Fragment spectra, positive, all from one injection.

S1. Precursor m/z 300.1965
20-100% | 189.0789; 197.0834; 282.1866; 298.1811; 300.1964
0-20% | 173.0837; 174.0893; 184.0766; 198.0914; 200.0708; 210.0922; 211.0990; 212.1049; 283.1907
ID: Not annotated. Retention 600 s.

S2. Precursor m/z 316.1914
20-100% | 176.0706 [C10H10NO2+]; 210.0918; 298.1802 [C19H24NO2+ loss of H2O]; 299.1833; 316.1917 [C19H26NO3+ precursor]
0-20% | 130.0651 [C9H8N+]; 173.0839 [C11H11NO+•]; 184.0754 [C12H10NO+]; 186.0907 [C12H12NO+]; 196.0759; 197.0812; 198.0911 [C13H12NO+]; 202.0859 [C12H12NO2+]; 314.1751
ID: Ion C19H26NO3+, likely [M+H]+ of C19H25NO3; structure open. Estimated probability 0.91. Retention 601 s.

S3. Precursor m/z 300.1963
20-100% | 184.0762 [C12H10NO+]; 189.0789 [C11H11NO2+•]; 197.0835 [C13H11NO+•]; 282.1855 [C19H24NO+ loss of H2O]; 298.1802; 300.1961 [C19H26NO2+ precursor]
0-20% | 167.1422 [C11H19O+]; 173.0834 [C11H11NO+•]; 185.0807; 188.0702 [C11H10NO2+]; 198.0913 [C13H12NO+]; 210.0915; 211.0987 [C14H13NO+•]; 283.1885
ID: Best formula C19H25NO2 as [M+H]+; not identified further. Retention 601 s.

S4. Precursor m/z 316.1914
20-100% | 210.0914; 298.1806 [C19H24NO2+ loss of H2O]; 299.1830; 316.1907 [C19H26NO3+ precursor]
0-20% | 130.0653 [C9H8N+]; 173.0831 [C11H11NO+•]; 176.0703 [C10H10NO2+]; 184.0755 [C12H10NO+]; 186.0897; 196.0752; 198.0909 [C13H12NO+]; 202.0856 [C12H12NO2+]; 224.1059; 314.1753
ID: Ion C19H26NO3+, likely [M+H]+ of C19H25NO3; structure open. Estimated probability 0.90. Retention 603 s.

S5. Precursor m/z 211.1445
20-100% | 86.0959 [C5H12N+]; 211.1445 [C11H19N2O2+ precursor]
0-20% | 70.0647 [C4H8N+]; 98.0601 [C5H8NO+]; 154.0731 [C7H10N2O2+•]; 169.0766
ID: Ion C11H19N2O2+, likely [M+H]+ of C11H18N2O2; structure open. Likely class: Carboxylic acids and derivatives. Estimated probability 0.95. Retention 604 s.
Possible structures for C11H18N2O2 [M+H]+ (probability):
- Cyclo(proline-leucine), CC(C)CC1NC(=O)C2CCCN2C1=O: 0.48
- CCCCC1NC(=O)C2CCCN2C1=O: 0.11
- something else: 0.41

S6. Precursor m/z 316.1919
20-100% | 176.0711 [C10H10NO2+]; 184.0761 [C12H10NO+]; 210.0915; 298.1806 [C19H24NO2+ loss of H2O]; 299.1831; 314.1752; 316.1906 [C19H26NO3+ precursor]
0-20% | 144.0805 [C10H10N+]; 173.0833 [C11H11NO+•]; 186.0911 [C12H12NO+]; 196.0760; 198.0919 [C13H12NO+]; 202.0865 [C12H12NO2+]; 224.1055
ID: Ion C19H26NO3+, likely [M+H]+ of C19H25NO3; structure open. Estimated probability 0.90. Retention 604 s.

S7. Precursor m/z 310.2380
20-100% | 204.1757; 236.2016 [C15H26NO+ loss of C3H6O2]; 292.2279 [C18H30NO2+ loss of H2O]; 310.2390 [C18H32NO3+ precursor]
0-20% | 120.0806 [C8H10N+]; 124.0758 [C7H10NO+]; 138.0914 [C8H12NO+]; 146.0603 [C9H8NO+]; 147.0676; 148.0761 [C9H10NO+]; 151.0993; 237.2047; 260.2017 [C17H26NO+ loss of CH6O2]; 293.2318
ID: Ion formula C18H32NO3+; adduct and structure open. Estimated probability 0.99. Retention 606 s.

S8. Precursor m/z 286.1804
20-100% | 286.1815 [C18H24NO2+ precursor]
0-20% | 132.0445 [C8H6NO+]; 144.0446 [C9H6NO+]; 158.0602 [C10H8NO+]; 159.0677 [C10H9NO+•]; 160.0745; 162.0551 [C9H8NO2+]; 172.0759 [C11H10NO+]; 173.0825 [C11H11NO+•]; 175.0628 [C10H9NO2+•]; 184.0759 [C12H10NO+]; 185.0816; 198.0916 [C13H12NO+ loss of C5H12O]; 212.1074 [C14H14NO+ loss of C4H10O]
ID: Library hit: CCCCCC=CCc1c(C)c(O)c2ccccc2[n+]1[O-]; C18H23NO2; [M+H]+. Retention 607 s.

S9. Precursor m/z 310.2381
20-100% | 236.2013 [C15H26NO+ loss of C3H6O2]; 292.2278 [C18H30NO2+ loss of H2O]; 310.2383 [C18H32NO3+ precursor]
0-20% | 120.0811 [C8H10N+]; 124.0756 [C7H10NO+]; 136.0757 [C8H10NO+]; 137.0838; 138.0915 [C8H12NO+]; 148.0754 [C9H10NO+]; 151.0993; 204.1748 [C14H22N+]; 237.2045; 260.2013 [C17H26NO+ loss of CH6O2]; 293.2316
ID: Ion formula C18H32NO3+; adduct and structure open. Estimated probability 0.99. Retention 607 s.

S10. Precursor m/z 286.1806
20-100% | 159.0676 [C10H9NO+•]; 286.1813 [C18H24NO2+ precursor]
0-20% | 130.0651 [C9H8N+]; 132.0443 [C8H6NO+]; 144.0443 [C9H6NO+]; 158.0600 [C10H8NO+]; 160.0742; 162.0551 [C9H8NO2+]; 172.0757 [C11H10NO+]; 175.0627 [C10H9NO2+•]; 184.0757 [C12H10NO+]; 185.0816; 198.0915 [C13H12NO+ loss of C5H12O]; 212.1073 [C14H14NO+ loss of C4H10O]
ID: C18H23NO2, [M+H]+, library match (level 2). SMILES CCCCCC=CCc1c(C)c(O)c2ccccc2[n+]1[O-]. Retention 608 s.

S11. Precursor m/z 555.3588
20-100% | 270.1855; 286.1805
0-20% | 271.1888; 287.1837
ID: No confident match or formula. Retention 608 s.

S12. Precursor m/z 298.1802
20-100% | 130.0654 [C9H8N+]; 158.0602 [C10H8NO+]; 176.0711 [C10H10NO2+]; 298.1808 [C19H24NO2+ precursor]
0-20% | 159.0652; 167.1434 [C11H19O+]; 173.0843 [C11H11NO+•]; 177.0740; 184.0763 [C12H10NO+]; 186.0921 [C12H12NO+]; 197.0837 [C13H11NO+•]; 198.0936; 213.0791 [C13H11NO2+•]; 214.0856 [C13H12NO2+ loss of C6H12]
ID: Ion formula C19H24NO2+; adduct and structure open. Estimated probability 0.98. Retention 612 s.

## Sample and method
Sample origin: Burkholderia thailandensis
Instrument: impact II
Study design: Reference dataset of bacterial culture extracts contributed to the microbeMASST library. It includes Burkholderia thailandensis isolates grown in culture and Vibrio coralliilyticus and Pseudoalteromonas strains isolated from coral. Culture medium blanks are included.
This injection: material: bacterial culture extract
